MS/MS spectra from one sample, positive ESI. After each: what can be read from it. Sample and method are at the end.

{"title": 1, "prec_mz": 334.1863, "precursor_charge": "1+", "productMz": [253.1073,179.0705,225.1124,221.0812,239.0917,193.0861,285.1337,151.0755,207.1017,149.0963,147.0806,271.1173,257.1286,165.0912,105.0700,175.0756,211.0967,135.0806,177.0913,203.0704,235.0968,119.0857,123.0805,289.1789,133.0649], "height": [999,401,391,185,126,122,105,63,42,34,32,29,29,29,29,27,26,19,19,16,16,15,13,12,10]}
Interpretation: C15H28NO7+; most likely C15H24O7 as [M+NH4]+. No structure assigned. Confidence 0.97. RT = 427 s.
Peak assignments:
- m/z 151.0755 C9H11O2+
- m/z 179.0705 C10H11O3+
- m/z 207.1017 C12H15O3+
- m/z 221.0812 C12H13O4+
- m/z 225.1124 C12H17O4+
- m/z 239.0917 C12H15O5+ (C3H13NO2 lost)
- m/z 253.1073 C13H17O5+ (C2H11NO2 lost)
- m/z 285.1337 C14H21O6+ (CH7NO lost)

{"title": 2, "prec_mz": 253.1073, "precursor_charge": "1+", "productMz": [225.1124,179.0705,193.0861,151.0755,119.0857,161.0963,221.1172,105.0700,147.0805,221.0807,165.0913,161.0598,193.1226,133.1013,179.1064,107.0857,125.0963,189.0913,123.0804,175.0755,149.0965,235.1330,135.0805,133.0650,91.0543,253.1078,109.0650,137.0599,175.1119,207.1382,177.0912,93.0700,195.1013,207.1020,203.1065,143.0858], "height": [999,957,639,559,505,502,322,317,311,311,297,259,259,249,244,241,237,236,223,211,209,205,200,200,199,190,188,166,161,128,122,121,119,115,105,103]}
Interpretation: Ion formula C13H17O5+; adduct and structure open. Confidence 1.00. RT = 427 s.
Peak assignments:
- m/z 91.0543 C7H7+
- m/z 93.0700 C7H9+
- m/z 105.0700 C8H9+
- m/z 107.0857 C8H11+
- m/z 109.0650 C7H9O+
- m/z 119.0857 C9H11+
- m/z 123.0804 C8H11O+
- m/z 125.0963 C8H13O+
- m/z 133.0650 C9H9O+
- m/z 133.1013 C10H13+
- m/z 135.0805 C9H11O+
- m/z 137.0599 C8H9O2+
- m/z 143.0858 C11H11+
- m/z 147.0805 C10H11O+
- m/z 149.0965 C10H13O+
- m/z 151.0755 C9H11O2+
- m/z 161.0598 C10H9O2+ (C3H8O3 lost)
- m/z 161.0963 C11H13O+ (C2H4O4 lost)
- m/z 165.0913 C10H13O2+ (C3H4O3 lost)
- m/z 175.0755 C11H11O2+ (C2H6O3 lost)
- m/z 175.1119 C12H15O+ (CH2O4 lost)
- m/z 177.0912 C11H13O2+ (C2H4O3 lost)
- m/z 179.0705 C10H11O3+ (C3H6O2 lost)
- m/z 179.1064 C11H15O2+ (C2H2O3 lost)
- m/z 189.0913 C12H13O2+ (CH2O2 + H2O lost)
- m/z 193.0861 C11H13O3+ (C2H4O2 lost)
- m/z 195.1013 C11H15O3+ (C2H2O2 lost)
- m/z 207.1020 C12H15O3+ (CH2O2 lost)
- m/z 221.0807 C12H13O4+ (CH4O lost)
- m/z 225.1124 C12H17O4+ (CO lost)
- m/z 253.1078 C13H17O5+ (precursor)

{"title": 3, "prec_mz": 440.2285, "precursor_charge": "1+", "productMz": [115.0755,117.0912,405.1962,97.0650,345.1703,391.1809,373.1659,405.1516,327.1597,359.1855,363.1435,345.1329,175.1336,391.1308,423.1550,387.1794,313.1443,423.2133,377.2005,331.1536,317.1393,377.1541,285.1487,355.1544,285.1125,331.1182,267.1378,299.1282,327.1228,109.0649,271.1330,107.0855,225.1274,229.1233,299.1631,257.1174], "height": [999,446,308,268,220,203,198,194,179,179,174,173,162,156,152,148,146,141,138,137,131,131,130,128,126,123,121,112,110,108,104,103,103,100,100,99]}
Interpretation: C22H34NO8+; most likely C22H30O8 as [M+NH4]+. No structure assigned. Confidence 0.97. RT = 429 s.
Peak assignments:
- m/z 97.0650 C6H9O+
- m/z 107.0855 C8H11+
- m/z 109.0649 C7H9O+
- m/z 115.0755 C6H11O2+
- m/z 117.0912 C6H13O2+
- m/z 175.1336 C9H19O3+
- m/z 225.1274 C16H17O+
- m/z 229.1233 C15H17O2+
- m/z 313.1443 C19H21O4+
- m/z 327.1228 C19H19O5+
- m/z 327.1597 C20H23O4+
- m/z 331.1536 C19H23O5+
- m/z 345.1329 C19H21O6+ (C3H13NO2 lost)
- m/z 345.1703 C20H25O5+ (C2H9NO3 lost)
- m/z 355.1544 C21H23O5+ (CH11NO3 lost)
- m/z 359.1855 C21H27O5+ (CH7NO3 lost)
- m/z 363.1435 C19H23O7+ (C3H11NO lost)
- m/z 373.1659 C21H25O6+ (CH9NO2 lost)
- m/z 387.1794 C22H27O6+ (2 H2O + NH3 lost)

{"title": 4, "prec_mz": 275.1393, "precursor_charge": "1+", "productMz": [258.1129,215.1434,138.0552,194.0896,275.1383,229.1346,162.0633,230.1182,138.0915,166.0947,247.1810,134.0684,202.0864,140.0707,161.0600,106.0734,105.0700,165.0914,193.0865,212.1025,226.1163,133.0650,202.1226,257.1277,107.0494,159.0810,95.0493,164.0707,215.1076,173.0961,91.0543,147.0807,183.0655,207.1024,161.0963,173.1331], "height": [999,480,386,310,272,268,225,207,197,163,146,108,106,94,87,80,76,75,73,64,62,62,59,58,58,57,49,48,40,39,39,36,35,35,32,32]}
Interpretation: C15H19N2O3+; most likely C15H18N2O3 as [M+H]+. No structure assigned. Confidence 0.78. RT = 429 s.
Peak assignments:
- m/z 95.0493 C6H7O+
- m/z 105.0700 C8H9+
- m/z 107.0494 C7H7O+
- m/z 133.0650 C9H9O+
- m/z 138.0552 C7H8NO2+
- m/z 138.0915 C8H12NO+
- m/z 140.0707 C7H10NO2+
- m/z 159.0810 C11H11O+
- m/z 161.0600 C10H9O2+
- m/z 165.0914 C10H13O2+
- m/z 193.0865 C11H13O3+ (C4H6N2 lost)
- m/z 202.0864 C12H12NO2+ (C3H7NO lost)
- m/z 202.1226 C13H16NO+ (C2H3NO2 lost)
- m/z 229.1346 C14H17N2O+ (CH2O2 lost)
- m/z 230.1182 C14H16NO2+ (CH3NO lost)
- m/z 258.1129 C15H16NO3+ (NH3 lost)
- m/z 275.1383 C15H19N2O3+ (precursor)

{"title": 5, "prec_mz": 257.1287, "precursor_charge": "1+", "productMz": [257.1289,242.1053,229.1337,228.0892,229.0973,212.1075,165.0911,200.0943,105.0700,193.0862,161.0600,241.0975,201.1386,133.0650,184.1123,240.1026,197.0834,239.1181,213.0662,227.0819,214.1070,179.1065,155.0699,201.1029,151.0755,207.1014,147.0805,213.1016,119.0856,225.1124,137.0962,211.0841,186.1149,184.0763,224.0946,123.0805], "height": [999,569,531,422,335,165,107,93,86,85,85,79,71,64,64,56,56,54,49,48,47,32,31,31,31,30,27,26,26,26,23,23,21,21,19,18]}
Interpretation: Ion formula C15H17N2O2+; adduct and structure open. Confidence 1.00. RT = 431 s.
Peak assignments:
- m/z 105.0700 C8H9+
- m/z 119.0856 C9H11+
- m/z 133.0650 C9H9O+
- m/z 147.0805 C10H11O+
- m/z 151.0755 C9H11O2+
- m/z 161.0600 C10H9O2+ (C5H8N2 lost)
- m/z 165.0911 C10H13O2+ (C5H4N2 lost)
- m/z 179.1065 C11H15O2+ (C4H2N2 lost)
- m/z 184.1123 C13H14N+ (C2H3NO2 lost)
- m/z 200.0943 C12H12N2O+•
- m/z 201.1029 C12H13N2O+ (C3H4O lost)
- m/z 201.1386 C13H17N2+ (C2O2 lost)
- m/z 212.1075 C14H14NO+ (CH3NO lost)
- m/z 213.0662 C12H9N2O2+ (C3H8 lost)
- m/z 213.1016 C13H13N2O+ (C2H4O lost)
- m/z 227.0819 C13H11N2O2+ (C2H6 lost)
- m/z 228.0892 C13H12N2O2+•
- m/z 229.0973 C13H13N2O2+ (C2H4 lost)
- m/z 229.1337 C14H17N2O+ (CO lost)
- m/z 239.1181 C15H15N2O+ (H2O lost)
- m/z 240.1026 C15H14NO2+ (NH3 lost)
- m/z 241.0975 C14H13N2O2+ (CH4 lost)
- m/z 242.1053 C14H14N2O2+•
- m/z 257.1289 C15H17N2O2+ (precursor)

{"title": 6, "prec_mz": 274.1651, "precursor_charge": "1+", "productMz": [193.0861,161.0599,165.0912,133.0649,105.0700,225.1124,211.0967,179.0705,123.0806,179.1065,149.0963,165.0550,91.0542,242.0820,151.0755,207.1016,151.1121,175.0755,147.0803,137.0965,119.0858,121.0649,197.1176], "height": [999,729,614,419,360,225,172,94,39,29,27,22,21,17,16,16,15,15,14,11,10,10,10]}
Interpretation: C13H24NO5+; most likely C13H20O5 as [M+NH4]+. No structure assigned. Confidence 0.99. RT = 431 s.
Peak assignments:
- m/z 105.0700 C8H9+
- m/z 133.0649 C9H9O+
- m/z 161.0599 C10H9O2+
- m/z 165.0912 C10H13O2+
- m/z 179.0705 C10H11O3+ (C3H13NO2 lost)
- m/z 193.0861 C11H13O3+ (C2H11NO2 lost)
- m/z 211.0967 C11H15O4+ (C2H9NO lost)
- m/z 225.1124 C12H17O4+ (CH7NO lost)

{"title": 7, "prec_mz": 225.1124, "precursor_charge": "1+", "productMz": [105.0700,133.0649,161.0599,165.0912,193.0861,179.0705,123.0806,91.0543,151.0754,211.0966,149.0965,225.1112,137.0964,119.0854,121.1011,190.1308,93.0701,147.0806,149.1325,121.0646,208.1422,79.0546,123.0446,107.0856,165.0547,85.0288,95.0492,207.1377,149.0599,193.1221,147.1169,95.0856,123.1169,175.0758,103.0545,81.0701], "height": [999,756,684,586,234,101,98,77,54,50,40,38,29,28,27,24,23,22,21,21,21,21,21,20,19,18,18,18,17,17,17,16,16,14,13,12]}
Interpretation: Ion formula C12H17O4+; adduct and structure open. Confidence 1.00. Co-elutes with scan 6, which gives this ion as a fragment: possibly formed in the source. RT = 431 s.
Peak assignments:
- m/z 91.0543 C7H7+
- m/z 105.0700 C8H9+
- m/z 123.0806 C8H11O+
- m/z 133.0649 C9H9O+ (C3H8O3 lost)
- m/z 149.0965 C10H13O+ (C2H4O3 lost)
- m/z 151.0754 C9H11O2+ (C3H6O2 lost)
- m/z 161.0599 C10H9O2+ (C2H8O2 lost)
- m/z 165.0912 C10H13O2+ (C2H4O2 lost)
- m/z 179.0705 C10H11O3+ (C2H6O lost)
- m/z 193.0861 C11H13O3+ (CH4O lost)
- m/z 211.0966 C11H15O4+ (CH2 lost)
- m/z 225.1112 C12H17O4+ (precursor)

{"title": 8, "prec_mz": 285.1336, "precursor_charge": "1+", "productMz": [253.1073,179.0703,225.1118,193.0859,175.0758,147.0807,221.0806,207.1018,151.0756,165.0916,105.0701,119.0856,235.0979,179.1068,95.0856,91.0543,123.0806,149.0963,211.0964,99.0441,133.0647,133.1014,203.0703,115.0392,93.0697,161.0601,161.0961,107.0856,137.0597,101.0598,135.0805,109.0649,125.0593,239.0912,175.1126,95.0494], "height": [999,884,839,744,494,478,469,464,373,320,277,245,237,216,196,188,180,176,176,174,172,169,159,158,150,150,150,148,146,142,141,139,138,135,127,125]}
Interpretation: C14H21O6+; most likely C14H20O6 as [M+H]+. No structure assigned. Confidence 0.96. RT = 431 s.
Peak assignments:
- m/z 91.0543 C7H7+
- m/z 93.0697 C7H9+
- m/z 95.0494 C6H7O+
- m/z 95.0856 C7H11+
- m/z 99.0441 C5H7O2+
- m/z 101.0598 C5H9O2+
- m/z 105.0701 C8H9+
- m/z 107.0856 C8H11+
- m/z 109.0649 C7H9O+
- m/z 115.0392 C5H7O3+
- m/z 119.0856 C9H11+
- m/z 123.0806 C8H11O+
- m/z 125.0593 C7H9O2+
- m/z 133.0647 C9H9O+
- m/z 133.1014 C10H13+
- m/z 135.0805 C9H11O+
- m/z 137.0597 C8H9O2+
- m/z 147.0807 C10H11O+
- m/z 149.0963 C10H13O+
- m/z 151.0756 C9H11O2+
- m/z 161.0961 C11H13O+
- m/z 165.0916 C10H13O2+
- m/z 175.0758 C11H11O2+
- m/z 175.1126 C12H15O+
- m/z 179.0703 C10H11O3+
- m/z 179.1068 C11H15O2+
- m/z 193.0859 C11H13O3+ (C3H8O3 lost)
- m/z 203.0703 C12H11O3+ (C2H10O3 lost)
- m/z 207.1018 C12H15O3+ (C2H6O3 lost)
- m/z 211.0964 C11H15O4+ (C3H6O2 lost)
- m/z 221.0806 C12H13O4+ (C2H8O2 lost)
- m/z 225.1118 C12H17O4+ (C2H4O2 lost)
- m/z 239.0912 C12H15O5+ (C2H6O lost)
- m/z 253.1073 C13H17O5+ (CH4O lost)

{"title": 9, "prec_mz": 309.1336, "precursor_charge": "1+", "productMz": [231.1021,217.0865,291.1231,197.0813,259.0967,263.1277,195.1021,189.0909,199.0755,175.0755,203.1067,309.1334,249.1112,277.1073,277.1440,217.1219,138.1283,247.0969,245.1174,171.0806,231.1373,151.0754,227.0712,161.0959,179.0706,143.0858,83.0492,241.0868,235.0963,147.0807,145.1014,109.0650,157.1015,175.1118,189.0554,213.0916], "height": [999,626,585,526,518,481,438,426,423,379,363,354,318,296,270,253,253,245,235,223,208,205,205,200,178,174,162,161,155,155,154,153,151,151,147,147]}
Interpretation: C16H21O6+; most likely C16H20O6 as [M+H]+. No structure assigned. Likely class: Prenol lipids. Confidence 0.95. RT = 435 s.
Peak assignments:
- m/z 83.0492 C5H7O+
- m/z 109.0650 C7H9O+
- m/z 143.0858 C11H11+
- m/z 145.1014 C11H13+
- m/z 147.0807 C10H11O+
- m/z 151.0754 C9H11O2+
- m/z 157.1015 C12H13+
- m/z 161.0959 C11H13O+
- m/z 171.0806 C12H11O+
- m/z 175.0755 C11H11O2+
- m/z 175.1118 C12H15O+
- m/z 179.0706 C10H11O3+
- m/z 189.0554 C11H9O3+
- m/z 189.0909 C12H13O2+
- m/z 195.1021 C11H15O3+
- m/z 197.0813 C10H13O4+
- m/z 199.0755 C13H11O2+
- m/z 203.1067 C13H15O2+
- m/z 213.0916 C14H13O2+ (C2H8O4 lost)
- m/z 217.0865 C13H13O3+ (C3H8O3 lost)
- m/z 217.1219 C14H17O2+ (C2H4O4 lost)
- m/z 227.0712 C14H11O3+ (C2H10O3 lost)
- m/z 231.1021 C14H15O3+ (C2H6O3 lost)
- m/z 231.1373 C15H19O2+ (CH2O4 lost)
- m/z 235.0963 C13H15O4+ (C3H6O2 lost)
- m/z 241.0868 C15H13O3+ (CH8O3 lost)
- m/z 245.1174 C15H17O3+ (CH2O2 + H2O lost)
- m/z 247.0969 C14H15O4+ (C2H6O2 lost)
- m/z 259.0967 C15H15O4+ (CH6O2 lost)
- m/z 263.1277 C15H19O4+ (CH2O2 lost)
- m/z 277.1073 C15H17O5+ (CH4O lost)
- m/z 291.1231 C16H19O5+ (H2O lost)
- m/z 309.1334 C16H21O6+ (precursor)
Ranked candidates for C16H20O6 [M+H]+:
- 30% COC1=C(OC)C(=O)C(CCC2(C)CCC(=O)O2)=C(C)C1=O
- 17% COC1=C(OC)C(=O)C(CC=C(C)CCC(=O)O)=C(C)C1=O
- 9% COCC12C(=O)C(OC)=CC(=O)C1CC=C(C)C2CC(=O)O
- 4% C=CCC1=C(C(C)(C)CC(=O)O)C(=O)C(OC)=C(OC)C1=O
- 40% something else

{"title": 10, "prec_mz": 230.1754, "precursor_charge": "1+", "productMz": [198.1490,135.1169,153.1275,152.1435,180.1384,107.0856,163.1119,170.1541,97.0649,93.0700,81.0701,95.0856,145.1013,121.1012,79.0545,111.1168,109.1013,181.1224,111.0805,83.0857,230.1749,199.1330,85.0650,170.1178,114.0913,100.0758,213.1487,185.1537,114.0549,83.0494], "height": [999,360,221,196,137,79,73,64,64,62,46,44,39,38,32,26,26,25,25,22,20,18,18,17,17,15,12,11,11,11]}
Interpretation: C12H24NO3+; most likely C12H23NO3 as [M+H]+. No structure assigned. Likely class: Fatty Acyls. Confidence 1.00. RT = 436 s.
Peak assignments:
- m/z 81.0701 C6H9+
- m/z 93.0700 C7H9+
- m/z 95.0856 C7H11+
- m/z 97.0649 C6H9O+
- m/z 107.0856 C8H11+
- m/z 135.1169 C10H15+ (C2H9NO3 lost)
- m/z 152.1435 C10H18N+ (C2H6O3 lost)
- m/z 153.1275 C10H17O+ (C2H7NO2 lost)
- m/z 163.1119 C11H15O+ (CH9NO2 lost)
- m/z 170.1541 C10H20NO+ (C2H4O2 lost)
- m/z 180.1384 C11H18NO+ (CH6O2 lost)
- m/z 198.1490 C11H20NO2+ (CH4O lost)
- m/z 230.1749 C12H24NO3+ (precursor)

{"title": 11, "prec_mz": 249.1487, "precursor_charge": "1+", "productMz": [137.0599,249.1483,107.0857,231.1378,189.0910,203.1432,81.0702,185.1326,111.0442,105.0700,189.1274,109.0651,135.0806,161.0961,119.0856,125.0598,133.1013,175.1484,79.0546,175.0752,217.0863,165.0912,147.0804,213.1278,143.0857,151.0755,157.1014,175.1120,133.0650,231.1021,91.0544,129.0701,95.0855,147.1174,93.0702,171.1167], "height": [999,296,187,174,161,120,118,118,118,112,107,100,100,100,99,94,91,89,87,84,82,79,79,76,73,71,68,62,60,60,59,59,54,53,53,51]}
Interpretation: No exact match. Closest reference: 1,7,7-Trimethyl-1,2,3,3a,5a,6,7,8-Octahydrocyclopenta[c]pentalene-4-Carboxylic Acid, CC1CCC2C(C(=O)O)=CC3CC(C)(C)CC132 ([M+H]+ 235.1693), shifted by +13.9793 (+O -H2). Formula C15H20O3, [M+H]+. The formula is firmer than the structure. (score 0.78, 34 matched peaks). RT = 436 s.
Peak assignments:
- m/z 79.0546 C6H7+
- m/z 81.0702 C6H9+
- m/z 91.0544 C7H7+
- m/z 93.0702 C7H9+
- m/z 95.0855 C7H11+
- m/z 105.0700 C8H9+
- m/z 107.0857 C8H11+
- m/z 109.0651 C7H9O+
- m/z 111.0442 C6H7O2+
- m/z 119.0856 C9H11+
- m/z 125.0598 C7H9O2+
- m/z 133.0650 C9H9O+
- m/z 133.1013 C10H13+
- m/z 135.0806 C9H11O+
- m/z 137.0599 C8H9O2+
- m/z 143.0857 C11H11+
- m/z 147.0804 C10H11O+
- m/z 147.1174 C11H15+
- m/z 151.0755 C9H11O2+ (C6H10O lost)
- m/z 157.1014 C12H13+ (C3H8O3 lost)
- m/z 161.0961 C11H13O+ (C4H8O2 lost)
- m/z 165.0912 C10H13O2+ (C5H8O lost)
- m/z 171.1167 C13H15+ (C2H6O3 lost)
- m/z 175.0752 C11H11O2+ (C4H10O lost)
- m/z 175.1120 C12H15O+ (C3H6O2 lost)
- m/z 175.1484 C13H19+ (C2H2O3 lost)
- m/z 189.0910 C12H13O2+ (C3H8O lost)
- m/z 189.1274 C13H17O+ (C2H4O2 lost)
- m/z 203.1432 C14H19O+ (CH2O2 lost)
- m/z 213.1278 C15H17O+ (2 H2O lost)
- m/z 231.1378 C15H19O2+ (H2O lost)
- m/z 249.1483 C15H21O3+ (precursor)

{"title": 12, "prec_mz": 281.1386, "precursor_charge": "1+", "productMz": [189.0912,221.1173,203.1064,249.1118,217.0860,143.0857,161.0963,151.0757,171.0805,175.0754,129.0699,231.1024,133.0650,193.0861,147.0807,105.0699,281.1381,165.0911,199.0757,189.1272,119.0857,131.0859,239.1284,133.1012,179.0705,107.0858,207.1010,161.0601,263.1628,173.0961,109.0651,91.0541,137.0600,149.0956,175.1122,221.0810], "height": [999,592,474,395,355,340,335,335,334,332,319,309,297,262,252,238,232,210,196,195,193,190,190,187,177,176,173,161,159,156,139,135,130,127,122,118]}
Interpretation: Ion formula C15H21O5+; adduct and structure open. Confidence 1.00. RT = 437 s.
Peak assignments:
- m/z 91.0541 C7H7+
- m/z 105.0699 C8H9+
- m/z 107.0858 C8H11+
- m/z 109.0651 C7H9O+
- m/z 119.0857 C9H11+
- m/z 129.0699 C10H9+
- m/z 131.0859 C10H11+
- m/z 133.0650 C9H9O+
- m/z 133.1012 C10H13+
- m/z 137.0600 C8H9O2+
- m/z 143.0857 C11H11+
- m/z 147.0807 C10H11O+
- m/z 149.0956 C10H13O+
- m/z 151.0757 C9H11O2+
- m/z 161.0601 C10H9O2+
- m/z 161.0963 C11H13O+
- m/z 165.0911 C10H13O2+
- m/z 171.0805 C12H11O+
- m/z 173.0961 C12H13O+
- m/z 175.0754 C11H11O2+
- m/z 175.1122 C12H15O+
- m/z 179.0705 C10H11O3+
- m/z 189.0912 C12H13O2+ (C3H8O3 lost)
- m/z 189.1272 C13H17O+ (C2H4O4 lost)
- m/z 193.0861 C11H13O3+ (C4H8O2 lost)
- m/z 199.0757 C13H11O2+ (C2H10O3 lost)
- m/z 203.1064 C13H15O2+ (C2H6O3 lost)
- m/z 207.1010 C12H15O3+ (C3H6O2 lost)
- m/z 217.0860 C13H13O3+ (C2H8O2 lost)
- m/z 221.0810 C12H13O4+ (C3H8O lost)
- m/z 221.1173 C13H17O3+ (C2H4O2 lost)
- m/z 231.1024 C14H15O3+ (CH6O2 lost)
- m/z 239.1284 C13H19O4+ (C2H2O lost)
- m/z 249.1118 C14H17O4+ (CH4O lost)
- m/z 281.1381 C15H21O5+ (precursor)

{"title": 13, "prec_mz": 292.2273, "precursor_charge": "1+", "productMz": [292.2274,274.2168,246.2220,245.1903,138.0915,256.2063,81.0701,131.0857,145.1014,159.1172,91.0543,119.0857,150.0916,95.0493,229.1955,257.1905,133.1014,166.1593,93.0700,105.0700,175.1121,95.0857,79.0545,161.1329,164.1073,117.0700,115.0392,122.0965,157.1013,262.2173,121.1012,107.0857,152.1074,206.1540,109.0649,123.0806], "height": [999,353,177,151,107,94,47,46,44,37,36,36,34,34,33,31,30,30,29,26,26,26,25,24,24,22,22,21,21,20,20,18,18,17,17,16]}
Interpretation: Ion formula C18H30NO2+; adduct and structure open. Confidence 1.00. RT = 437 s.
Peak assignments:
- m/z 79.0545 C6H7+
- m/z 81.0701 C6H9+
- m/z 91.0543 C7H7+
- m/z 93.0700 C7H9+
- m/z 95.0493 C6H7O+
- m/z 95.0857 C7H11+
- m/z 105.0700 C8H9+
- m/z 107.0857 C8H11+
- m/z 109.0649 C7H9O+
- m/z 117.0700 C9H9+
- m/z 119.0857 C9H11+
- m/z 121.1012 C9H13+
- m/z 122.0965 C8H12N+
- m/z 123.0806 C8H11O+
- m/z 131.0857 C10H11+
- m/z 133.1014 C10H13+
- m/z 138.0915 C8H12NO+
- m/z 145.1014 C11H13+
- m/z 150.0916 C9H12NO+
- m/z 152.1074 C9H14NO+
- m/z 157.1013 C12H13+
- m/z 159.1172 C12H15+
- m/z 161.1329 C12H17+
- m/z 164.1073 C10H14NO+
- m/z 166.1593 C11H20N+
- m/z 175.1121 C12H15O+
- m/z 206.1540 C13H20NO+ (C5H10O lost)
- m/z 229.1955 C17H25+ (CH5NO2 lost)
- m/z 245.1903 C17H25O+ (CH5NO lost)
- m/z 246.2220 C17H28N+ (CH2O2 lost)
- m/z 256.2063 C18H26N+ (2 H2O lost)
- m/z 257.1905 C18H25O+ (H2O + NH3 lost)
- m/z 262.2173 C17H28NO+ (CH2O lost)
- m/z 274.2168 C18H28NO+ (H2O lost)
- m/z 292.2274 C18H30NO2+ (precursor)

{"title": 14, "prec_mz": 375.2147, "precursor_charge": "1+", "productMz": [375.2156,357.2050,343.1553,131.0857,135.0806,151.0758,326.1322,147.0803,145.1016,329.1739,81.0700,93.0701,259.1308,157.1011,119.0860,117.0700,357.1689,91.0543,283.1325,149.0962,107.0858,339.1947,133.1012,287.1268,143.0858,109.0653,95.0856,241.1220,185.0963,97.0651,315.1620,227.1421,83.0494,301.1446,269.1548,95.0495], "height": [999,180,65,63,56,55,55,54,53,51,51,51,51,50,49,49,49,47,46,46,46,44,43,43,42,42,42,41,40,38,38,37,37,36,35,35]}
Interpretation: C20H32NaO5+; most likely C20H32O5 as [M+Na]+. No structure assigned. Confidence 1.00. RT = 438 s.
Peak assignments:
- m/z 81.0700 C6H9+
- m/z 83.0494 C5H7O+
- m/z 91.0543 C7H7+
- m/z 93.0701 C7H9+
- m/z 95.0495 C6H7O+
- m/z 95.0856 C7H11+
- m/z 97.0651 C6H9O+
- m/z 107.0858 C8H11+
- m/z 109.0653 C7H9O+
- m/z 117.0700 C9H9+
- m/z 119.0860 C9H11+
- m/z 131.0857 C10H11+
- m/z 133.1012 C10H13+
- m/z 135.0806 C9H11O+
- m/z 143.0858 C11H11+
- m/z 145.1016 C11H13+
- m/z 147.0803 C10H11O+
- m/z 149.0962 C10H13O+
- m/z 151.0758 C9H11O2+
- m/z 157.1011 C12H13+
- m/z 185.0963 C13H13O+
- m/z 259.1308 C14H20NaO3+
- m/z 269.1548 C18H21O2+
- m/z 357.2050 C20H30NaO4+ (H2O lost)
- m/z 375.2156 C20H32NaO5+ (precursor)
Ranked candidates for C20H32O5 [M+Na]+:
- 45% PGI2, CCCCCC(O)C=CC1C(O)CC2OC(=CCCCC(=O)O)CC21
- 9% PGF3alpha (LMFA03010138), CCC=CCC(O)C=CC1C(O)CC(O)C1CC=CCCCC(=O)O
- 46% something else

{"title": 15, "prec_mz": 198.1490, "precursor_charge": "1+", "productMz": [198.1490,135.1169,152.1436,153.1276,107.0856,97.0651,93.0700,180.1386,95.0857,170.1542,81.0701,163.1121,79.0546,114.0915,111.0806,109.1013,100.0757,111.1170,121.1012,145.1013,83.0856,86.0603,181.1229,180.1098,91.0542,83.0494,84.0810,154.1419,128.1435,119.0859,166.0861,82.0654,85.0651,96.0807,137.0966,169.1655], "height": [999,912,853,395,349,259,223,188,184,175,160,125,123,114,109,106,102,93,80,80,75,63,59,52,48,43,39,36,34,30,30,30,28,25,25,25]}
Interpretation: Ion formula C11H20NO2+; adduct and structure open. Confidence 1.00. RT = 438 s.
Peak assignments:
- m/z 79.0546 C6H7+
- m/z 81.0701 C6H9+
- m/z 83.0494 C5H7O+
- m/z 83.0856 C6H11+
- m/z 84.0810 C5H10N+
- m/z 86.0603 C4H8NO+
- m/z 91.0542 C7H7+
- m/z 93.0700 C7H9+
- m/z 95.0857 C7H11+
- m/z 97.0651 C6H9O+
- m/z 100.0757 C5H10NO+ (C6H10O lost)
- m/z 107.0856 C8H11+ (C3H9NO2 lost)
- m/z 109.1013 C8H13+ (C3H7NO2 lost)
- m/z 111.0806 C7H11O+ (C4H9NO lost)
- m/z 111.1170 C8H15+ (C3H5NO2 lost)
- m/z 114.0915 C6H12NO+ (C5H8O lost)
- m/z 121.1012 C9H13+ (C2H7NO2 lost)
- m/z 135.1169 C10H15+ (CH5NO2 lost)
- m/z 145.1013 C11H13+ (2 H2O + NH3 lost)
- m/z 152.1436 C10H18N+ (CH2O2 lost)
- m/z 153.1276 C10H17O+ (CH3NO lost)
- m/z 163.1121 C11H15O+ (H2O + NH3 lost)
- m/z 170.1542 C10H20NO+ (CO lost)
- m/z 180.1386 C11H18NO+ (H2O lost)
- m/z 181.1229 C11H17O2+ (NH3 lost)
- m/z 198.1490 C11H20NO2+ (precursor)

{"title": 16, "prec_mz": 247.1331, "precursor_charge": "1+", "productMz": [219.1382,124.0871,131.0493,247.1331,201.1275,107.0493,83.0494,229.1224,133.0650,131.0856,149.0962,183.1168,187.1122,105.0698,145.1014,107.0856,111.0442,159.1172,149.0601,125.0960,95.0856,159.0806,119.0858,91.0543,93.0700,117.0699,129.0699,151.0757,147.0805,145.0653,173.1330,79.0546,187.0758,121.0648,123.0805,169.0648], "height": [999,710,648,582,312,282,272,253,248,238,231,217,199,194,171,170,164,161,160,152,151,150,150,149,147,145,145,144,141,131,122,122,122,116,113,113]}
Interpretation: Ion formula C15H19O3+; adduct and structure open. Confidence 1.00. RT = 438 s.
Peak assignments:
- m/z 79.0546 C6H7+
- m/z 83.0494 C5H7O+
- m/z 91.0543 C7H7+
- m/z 93.0700 C7H9+
- m/z 95.0856 C7H11+
- m/z 105.0698 C8H9+
- m/z 107.0493 C7H7O+
- m/z 107.0856 C8H11+
- m/z 111.0442 C6H7O2+
- m/z 117.0699 C9H9+
- m/z 119.0858 C9H11+
- m/z 121.0648 C8H9O+
- m/z 123.0805 C8H11O+
- m/z 125.0960 C8H13O+
- m/z 129.0699 C10H9+
- m/z 131.0493 C9H7O+
- m/z 131.0856 C10H11+
- m/z 133.0650 C9H9O+
- m/z 145.0653 C10H9O+
- m/z 145.1014 C11H13+
- m/z 147.0805 C10H11O+
- m/z 149.0601 C9H9O2+ (C6H10O lost)
- m/z 149.0962 C10H13O+ (C5H6O2 lost)
- m/z 151.0757 C9H11O2+ (C6H8O lost)
- m/z 159.0806 C11H11O+ (C4H8O2 lost)
- m/z 159.1172 C12H15+ (C3H4O3 lost)
- m/z 169.0648 C12H9O+ (C3H10O2 lost)
- m/z 173.1330 C13H17+ (C2H2O3 lost)
- m/z 183.1168 C14H15+ (CH2O2 + H2O lost)
- m/z 187.0758 C12H11O2+ (C3H8O lost)
- m/z 187.1122 C13H15O+ (C2H4O2 lost)
- m/z 201.1275 C14H17O+ (CH2O2 lost)
- m/z 219.1382 C14H19O2+ (CO lost)
- m/z 229.1224 C15H17O2+ (H2O lost)
- m/z 247.1331 C15H19O3+ (precursor)

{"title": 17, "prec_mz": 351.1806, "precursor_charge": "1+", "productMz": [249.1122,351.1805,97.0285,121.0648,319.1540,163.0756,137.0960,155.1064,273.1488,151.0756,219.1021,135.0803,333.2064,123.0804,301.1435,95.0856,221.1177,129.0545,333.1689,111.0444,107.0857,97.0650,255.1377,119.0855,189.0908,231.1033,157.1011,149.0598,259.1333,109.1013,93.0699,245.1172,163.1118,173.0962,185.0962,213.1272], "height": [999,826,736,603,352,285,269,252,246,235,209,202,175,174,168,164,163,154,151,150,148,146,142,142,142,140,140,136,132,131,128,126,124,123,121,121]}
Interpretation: Ion formula C19H27O6+; adduct and structure open. Confidence 0.97. RT = 440 s.
Peak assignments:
- m/z 93.0699 C7H9+
- m/z 95.0856 C7H11+
- m/z 97.0285 C5H5O2+
- m/z 97.0650 C6H9O+
- m/z 107.0857 C8H11+
- m/z 109.1013 C8H13+
- m/z 111.0444 C6H7O2+
- m/z 119.0855 C9H11+
- m/z 121.0648 C8H9O+
- m/z 123.0804 C8H11O+
- m/z 129.0545 C6H9O3+
- m/z 135.0803 C9H11O+
- m/z 137.0960 C9H13O+
- m/z 149.0598 C9H9O2+
- m/z 151.0756 C9H11O2+
- m/z 155.1064 C9H15O2+
- m/z 157.1011 C12H13+
- m/z 163.0756 C10H11O2+
- m/z 163.1118 C11H15O+
- m/z 173.0962 C12H13O+
- m/z 185.0962 C13H13O+
- m/z 189.0908 C12H13O2+
- m/z 213.1272 C15H17O+
- m/z 219.1021 C13H15O3+
- m/z 221.1177 C13H17O3+
- m/z 245.1172 C15H17O3+
- m/z 249.1122 C14H17O4+
- m/z 255.1377 C17H19O2+ (C2H8O4 lost)
- m/z 259.1333 C16H19O3+ (C3H8O3 lost)
- m/z 273.1488 C17H21O3+ (C2H6O3 lost)
- m/z 301.1435 C18H21O4+ (CH6O2 lost)
- m/z 319.1540 C18H23O5+ (CH4O lost)
- m/z 351.1805 C19H27O6+ (precursor)

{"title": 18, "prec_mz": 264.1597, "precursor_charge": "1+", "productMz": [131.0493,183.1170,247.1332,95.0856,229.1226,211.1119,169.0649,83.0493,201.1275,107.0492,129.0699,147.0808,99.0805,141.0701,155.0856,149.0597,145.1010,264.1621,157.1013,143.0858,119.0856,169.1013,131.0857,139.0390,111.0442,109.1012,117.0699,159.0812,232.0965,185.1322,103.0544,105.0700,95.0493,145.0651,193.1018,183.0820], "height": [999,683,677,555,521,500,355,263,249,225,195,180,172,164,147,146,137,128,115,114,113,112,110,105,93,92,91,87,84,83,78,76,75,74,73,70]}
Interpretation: C15H22NO3+; most likely C15H18O3 as [M+NH4]+. No structure assigned. Confidence 0.97. RT = 440 s.
Peak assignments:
- m/z 83.0493 C5H7O+
- m/z 95.0493 C6H7O+
- m/z 95.0856 C7H11+
- m/z 99.0805 C6H11O+
- m/z 103.0544 C8H7+
- m/z 105.0700 C8H9+
- m/z 107.0492 C7H7O+
- m/z 109.1012 C8H13+
- m/z 111.0442 C6H7O2+
- m/z 117.0699 C9H9+
- m/z 119.0856 C9H11+
- m/z 129.0699 C10H9+
- m/z 131.0493 C9H7O+
- m/z 131.0857 C10H11+
- m/z 139.0390 C7H7O3+
- m/z 141.0701 C11H9+
- m/z 143.0858 C11H11+
- m/z 145.0651 C10H9O+
- m/z 145.1010 C11H13+
- m/z 147.0808 C10H11O+
- m/z 149.0597 C9H9O2+
- m/z 155.0856 C12H11+
- m/z 157.1013 C12H13+
- m/z 159.0812 C11H11O+
- m/z 169.0649 C12H9O+ (C3H13NO2 lost)
- m/z 169.1013 C13H13+ (C2H9NO3 lost)
- m/z 183.1170 C14H15+ (CH7NO3 lost)
- m/z 185.1322 C14H17+ (CH5NO3 lost)
- m/z 193.1018 C15H13+ (H9NO3 lost)
- m/z 201.1275 C14H17O+ (CH5NO2 lost)
- m/z 211.1119 C15H15O+ (2 H2O + NH3 lost)
- m/z 229.1226 C15H17O2+ (H2O + NH3 lost)
- m/z 247.1332 C15H19O3+ (NH3 lost)
- m/z 264.1621 C15H22NO3+ (precursor)

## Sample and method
Source given for the study: Ocean Environmental Samples
Mass spectrometer: Q Exactive
Method: Q Exactive
Data set: 220420 EcoHABMBARI0421 EnvMetabOrbi
Repository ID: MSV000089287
